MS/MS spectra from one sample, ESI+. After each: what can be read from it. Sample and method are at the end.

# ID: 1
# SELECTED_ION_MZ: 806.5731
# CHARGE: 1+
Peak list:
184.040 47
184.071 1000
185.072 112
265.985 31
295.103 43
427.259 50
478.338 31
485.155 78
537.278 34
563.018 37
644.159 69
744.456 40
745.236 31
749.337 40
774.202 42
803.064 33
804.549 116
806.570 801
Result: Lipid: PC 38:6 (C46H80NO8P, [M+H]+). RT = 5.0 min.
Assigned peaks: 806.570 precursor; 184.071 C5H15NO4P+; 184.040 C11H6NO2+

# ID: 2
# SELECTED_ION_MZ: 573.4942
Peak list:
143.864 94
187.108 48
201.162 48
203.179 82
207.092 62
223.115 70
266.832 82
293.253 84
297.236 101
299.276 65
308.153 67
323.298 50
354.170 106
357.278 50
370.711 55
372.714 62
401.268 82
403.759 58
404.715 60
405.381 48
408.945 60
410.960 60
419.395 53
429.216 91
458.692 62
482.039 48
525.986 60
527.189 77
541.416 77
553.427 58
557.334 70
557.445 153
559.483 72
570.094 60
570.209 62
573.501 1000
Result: Unassigned. RT = 6.1 min

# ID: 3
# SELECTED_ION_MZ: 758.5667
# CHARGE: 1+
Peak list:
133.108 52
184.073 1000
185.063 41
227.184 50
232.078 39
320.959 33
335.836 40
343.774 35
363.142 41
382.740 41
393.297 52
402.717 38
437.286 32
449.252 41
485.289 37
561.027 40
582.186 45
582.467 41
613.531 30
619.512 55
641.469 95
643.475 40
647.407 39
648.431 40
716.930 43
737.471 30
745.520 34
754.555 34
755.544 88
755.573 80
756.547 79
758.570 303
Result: Fragments are those of a phosphatidylcholine. Mass fits PC 34:2, C42H80NO8P, as [M+H]+. RT = 5.9 min.
Assigned peaks: 758.570 precursor; 641.469 C40H66O4P+; 393.297 C24H41O4+

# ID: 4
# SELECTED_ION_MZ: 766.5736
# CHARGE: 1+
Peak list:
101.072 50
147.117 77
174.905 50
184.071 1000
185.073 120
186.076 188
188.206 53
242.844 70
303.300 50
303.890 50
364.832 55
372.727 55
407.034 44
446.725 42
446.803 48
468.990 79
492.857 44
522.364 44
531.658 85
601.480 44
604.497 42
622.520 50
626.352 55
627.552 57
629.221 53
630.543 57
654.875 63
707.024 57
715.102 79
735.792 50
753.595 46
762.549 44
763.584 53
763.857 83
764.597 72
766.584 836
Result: [M+H]+ of PC O-36:5, C44H80NO7P (rule-based lipid annotation). RT = 6.2 min.
Assigned peaks: 630.543 C40H72NO4+; 522.364 C30H53NO4P+; 184.071 C5H15NO4P+; 147.117 C11H15+

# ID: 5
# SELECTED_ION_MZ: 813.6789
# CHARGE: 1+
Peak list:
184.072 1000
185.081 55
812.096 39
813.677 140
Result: Lipid: SM 42:2;O2 (C47H93N2O6P, [M+H]+). RT = 5.2 min.
Assigned peaks: 813.677 precursor; 184.072 C5H15NO4P+

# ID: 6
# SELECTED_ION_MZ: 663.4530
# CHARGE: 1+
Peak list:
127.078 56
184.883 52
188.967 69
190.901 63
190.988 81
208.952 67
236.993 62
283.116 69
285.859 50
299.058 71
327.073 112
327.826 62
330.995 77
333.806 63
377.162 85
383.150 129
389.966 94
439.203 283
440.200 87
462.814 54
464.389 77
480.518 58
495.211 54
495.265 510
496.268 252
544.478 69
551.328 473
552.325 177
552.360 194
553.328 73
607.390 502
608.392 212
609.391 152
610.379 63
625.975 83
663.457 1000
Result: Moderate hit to Tris(2,4-di-tert-butylphenyl)phosphate, CC(C)(C)c1ccc(OP(=O)(Oc2ccc(C(C)(C)C)cc2C(C)(C)C)Oc2ccc(C(C)(C)C)cc2C(C)(C)C)c(C(C)(C)C)c1; C42H63O4P as [M+H]+. The formula is firmer than the structure. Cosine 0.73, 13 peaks. RT = 6.3 min.
Assigned peaks: 663.457 precursor; 607.390 C38H56O4P+ (loss of C4H8); 551.328 C34H48O4P+; 495.265 C30H40O4P+; 439.203 C26H32O4P+

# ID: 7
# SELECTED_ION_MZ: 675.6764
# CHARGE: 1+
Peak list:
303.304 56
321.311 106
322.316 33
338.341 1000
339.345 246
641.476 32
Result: Composition C44H87N2O2+; not identified further. RT = 5.9 min.
Assigned peaks: 338.341 C22H44NO+; 321.311 C22H41O+; 303.304 C22H39+

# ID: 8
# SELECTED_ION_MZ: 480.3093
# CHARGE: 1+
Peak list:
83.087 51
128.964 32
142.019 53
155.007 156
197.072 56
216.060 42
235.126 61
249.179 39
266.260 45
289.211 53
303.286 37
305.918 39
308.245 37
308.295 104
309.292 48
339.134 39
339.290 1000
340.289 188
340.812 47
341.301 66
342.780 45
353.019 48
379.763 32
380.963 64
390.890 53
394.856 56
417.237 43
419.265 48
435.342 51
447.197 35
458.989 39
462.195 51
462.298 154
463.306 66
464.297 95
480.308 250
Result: [M+H]+ of LPE 18:1, C23H46NO7P (rule-based lipid annotation). RT = 4.4 min.
Assigned peaks: 480.308 precursor; 462.298 C23H45NO6P+ (loss of H2O); 417.237 C21H38O6P+ (loss of C2H9NO); 341.301 C21H41O3+; 339.290 C21H39O3+; 308.295 C20H38NO+; 216.060 C5H15NO6P+; 83.087 C6H11+

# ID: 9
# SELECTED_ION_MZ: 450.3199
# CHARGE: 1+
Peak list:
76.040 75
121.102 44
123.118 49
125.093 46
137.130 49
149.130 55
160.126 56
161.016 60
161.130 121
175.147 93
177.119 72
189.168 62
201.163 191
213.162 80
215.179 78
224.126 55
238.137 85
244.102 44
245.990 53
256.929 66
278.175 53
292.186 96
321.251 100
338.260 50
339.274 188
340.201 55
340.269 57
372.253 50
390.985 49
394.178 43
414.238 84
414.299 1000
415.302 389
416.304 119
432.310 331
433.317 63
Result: Tentative: Glycoursodeoxycholic acid (C26H43NO5, [M+H]+), CC(CCC(=O)NCC(=O)O)C1CCC2C3C(O)CC4CC(O)CCC4(C)C3CCC12C, or a close isomer. Ambiguous: Glycohyodeoxycholic acid (CC(CCC(=O)NCC(=O)O)C1CCC2C3CC(O)C4CC(O)CCC4(C)C3CCC12C) fits too. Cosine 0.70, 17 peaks. RT = 3.7 min.
Assigned peaks: 432.310 C26H42NO4+ (loss of H2O); 414.299 C26H40NO3+ (loss of 2 H2O); 215.179 C16H23+; 213.162 C16H21+; 201.163 C15H21+; 175.147 C13H19+; 161.130 C12H17+; 121.102 C9H13+

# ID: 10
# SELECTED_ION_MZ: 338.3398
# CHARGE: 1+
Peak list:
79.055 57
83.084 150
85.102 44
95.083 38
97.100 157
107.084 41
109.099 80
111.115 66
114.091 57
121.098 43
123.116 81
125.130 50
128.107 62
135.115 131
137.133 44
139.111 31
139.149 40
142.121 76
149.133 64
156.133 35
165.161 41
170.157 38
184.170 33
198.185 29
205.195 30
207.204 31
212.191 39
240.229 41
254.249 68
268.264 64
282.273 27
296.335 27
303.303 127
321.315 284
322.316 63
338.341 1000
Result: Composition C22H44NO+; not identified further. RT = 5.9 min.
Assigned peaks: 338.341 precursor; 321.315 C22H41O+ (loss of NH3); 303.303 C22H39+ (loss of H2O + NH3); 268.264 C17H34NO+ (loss of C5H10); 254.249 C16H32NO+ (loss of C6H12); 240.229 C15H30NO+ (loss of C7H14); 198.185 C12H24NO+; 184.170 C11H22NO+; 149.133 C11H17+; 142.121 C8H16NO+; 139.149 C10H19+; 139.111 C9H15O+; 137.133 C10H17+; 135.115 C10H15+; 128.107 C7H14NO+; 123.116 C9H15+; 114.091 C6H12NO+; 111.115 C8H15+; 107.084 C8H11+; 97.100 C7H13+; 95.083 C7H11+; 85.102 C6H13+; 83.084 C6H11+; 79.055 C6H7+

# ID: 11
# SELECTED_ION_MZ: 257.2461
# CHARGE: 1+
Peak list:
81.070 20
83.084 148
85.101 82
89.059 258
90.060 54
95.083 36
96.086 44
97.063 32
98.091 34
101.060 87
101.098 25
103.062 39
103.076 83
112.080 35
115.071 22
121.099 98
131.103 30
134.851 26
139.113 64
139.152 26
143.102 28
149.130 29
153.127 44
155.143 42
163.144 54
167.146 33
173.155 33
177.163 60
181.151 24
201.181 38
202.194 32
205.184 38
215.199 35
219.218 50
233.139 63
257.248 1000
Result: Composition C16H33O2+; not identified further. RT = 5.4 min.
Ranked candidates for C16H32O2 [M+H]+: Methyl pentadecanoate, CCCCCCCCCCCCCCC(=O)OC, p=0.25; Palmitic acid, CCCCCCCCCCCCCCCC(=O)O, p=0.05; Ethyl myristate, CCCCCCCCCCCCCC(=O)OCC, p=0.03; not listed, p=0.67
Assigned peaks: 257.248 precursor; 215.199 C13H27O2+ (loss of C3H6); 177.163 C13H21+ (loss of C3H12O2); 155.143 C10H19O+; 139.113 C9H15O+; 103.076 C5H11O2+; 101.060 C5H9O2+; 97.063 C6H9O+; 85.101 C6H13+; 83.084 C6H11+; 81.070 C6H9+

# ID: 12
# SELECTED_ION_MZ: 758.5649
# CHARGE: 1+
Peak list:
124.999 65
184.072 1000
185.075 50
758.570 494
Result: Level 3: PC 34:2 | C42H80NO8P | [M+H]+. RT = 7.4 min.
Assigned peaks: 758.570 precursor; 184.072 C5H15NO4P+; 124.999 C2H6O4P+

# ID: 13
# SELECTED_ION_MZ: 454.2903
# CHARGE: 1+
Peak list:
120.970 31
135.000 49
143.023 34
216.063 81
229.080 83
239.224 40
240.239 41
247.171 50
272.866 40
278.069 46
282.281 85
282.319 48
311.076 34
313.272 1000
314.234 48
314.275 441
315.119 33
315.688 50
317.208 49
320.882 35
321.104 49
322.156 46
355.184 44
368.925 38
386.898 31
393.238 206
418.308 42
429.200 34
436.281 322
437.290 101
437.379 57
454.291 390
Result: lysophosphatidylethanolamine; LPE 16:0; C21H44NO7P; [M+H]+. RT = 4.3 min.
Assigned peaks: 454.291 precursor; 436.281 C21H43NO6P+ (loss of H2O); 393.238 C19H38O6P+ (loss of C2H7NO); 355.184 C15H32O7P+ (loss of C6H13N); 317.208 C20H29O3+; 314.234 C17H32NO4+; 313.272 C19H37O3+

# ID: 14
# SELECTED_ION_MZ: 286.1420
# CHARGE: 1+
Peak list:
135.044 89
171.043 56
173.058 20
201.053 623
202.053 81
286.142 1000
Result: Composition C17H20NO3+; not identified further. RT = 3.9 min.
Assigned peaks: 286.142 precursor; 201.053 C12H9O3+ (loss of C5H11N); 171.043 C11H7O2+; 135.044 C8H7O2+

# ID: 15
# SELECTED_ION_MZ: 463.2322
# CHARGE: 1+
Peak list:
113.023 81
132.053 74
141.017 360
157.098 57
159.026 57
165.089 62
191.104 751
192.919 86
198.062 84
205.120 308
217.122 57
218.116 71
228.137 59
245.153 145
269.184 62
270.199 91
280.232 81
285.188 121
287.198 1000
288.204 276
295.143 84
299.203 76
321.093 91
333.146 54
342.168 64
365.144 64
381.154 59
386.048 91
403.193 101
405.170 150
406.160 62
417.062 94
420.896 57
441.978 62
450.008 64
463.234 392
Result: Composition C25H35O8+; not identified further. RT = 3.8 min.
Assigned peaks: 463.234 precursor; 381.154 C19H25O8+ (loss of C6H10); 333.146 C22H21O3+; 321.093 C16H17O7+; 287.198 C19H27O2+; 245.153 C16H21O2+; 217.122 C14H17O2+; 205.120 C13H17O2+; 191.104 C12H15O2+; 165.089 C10H13O2+; 141.017 C6H5O4+; 113.023 C5H5O3+

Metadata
Source: Homo sapiens
Acquired on: maXis
Data set: DrugMetabolism
